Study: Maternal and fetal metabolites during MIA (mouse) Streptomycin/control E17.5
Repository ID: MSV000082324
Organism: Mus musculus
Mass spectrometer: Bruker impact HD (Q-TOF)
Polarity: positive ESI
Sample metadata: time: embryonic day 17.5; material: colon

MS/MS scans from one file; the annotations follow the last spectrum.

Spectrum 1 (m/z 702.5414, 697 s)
124.998(2.6)
184.074(100.0) C5H15NO4P+
185.080(6.5)
313.275(2.1)
339.290(23.8) C21H39O3+
340.295(5.7)
364.262(7.3)
561.520(4.2)
702.541(13.8) C39H77NO7P+ (precursor)
Spectrum 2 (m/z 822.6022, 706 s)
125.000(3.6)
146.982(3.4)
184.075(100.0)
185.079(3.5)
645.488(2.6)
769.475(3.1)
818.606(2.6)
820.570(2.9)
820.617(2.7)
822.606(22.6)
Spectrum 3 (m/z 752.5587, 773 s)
86.098(5.3)
146.982(45.2)
184.075(100.0)
363.294(12.7)
364.291(4.3)
551.507(10.1) C35H67O4+
571.472(6.2) C37H63O4+
573.485(25.8)
574.489(4.4)
611.545(14.5) C41H71O3+
612.543(6.1)
613.565(5.3)
695.459(6.0)
696.464(5.6)
697.481(16.5)
698.469(4.5)
748.580(5.2)
749.028(6.6)
749.467(5.1)
749.610(4.6)
750.531(5.6)
752.562(23.6) C43H79NO7P+ (precursor)
Spectrum 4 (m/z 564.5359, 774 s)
250.257(7.2)
251.256(2.9)
252.269(4.4) C17H34N+
262.255(100.0) C18H32N+
263.260(23.1)
264.269(30.4) C18H34N+
265.275(5.3)
280.264(14.1) C18H34NO+
281.261(2.3)
281.291(2.4)
282.282(13.0) C18H36NO+
284.291(2.2)
310.310(7.3) C20H40NO+
528.516(6.6) C36H66NO+ (loss of 2 H2O)
530.528(3.3)
546.525(64.6) C36H68NO2+ (loss of H2O)
547.529(20.5)
548.537(27.2)
549.542(5.3)
561.318(5.1)
561.532(2.5)
562.341(4.0)
Spectrum 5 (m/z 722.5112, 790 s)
95.086(3.7)
119.086(2.6)
125.002(3.7)
131.090(2.6)
135.118(3.0)
184.075(100.0)
185.078(7.9)
279.272(3.7)
359.260(23.0) C23H35O3+
360.259(6.6)
364.261(13.1) C18H39NO4P+
482.266(6.0) C25H41NO6P+
577.514(7.3)
578.527(16.9)
579.537(2.3)
581.496(8.5) C39H65O3+
582.505(3.1)
719.567(33.5)
720.575(19.7)
722.512(28.4) C41H73NO7P+ (precursor)

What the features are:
1 (702.5414): The ion is C39H77NO7P+. Likely class: Glycerophospholipids.
2 (822.6022): Ion formula probably C47H85NO8P+.
3 (752.5587): The ion is C43H79NO7P+. Likely class: Glycerophospholipids.
4 (564.5359): Fragments are those of a ceramide. Mass fits Cer 36:2;O2, C36H69NO3, as [M+H]+.
5 (722.5112): The ion is C41H73NO7P+. Likely class: Glycerophospholipids.
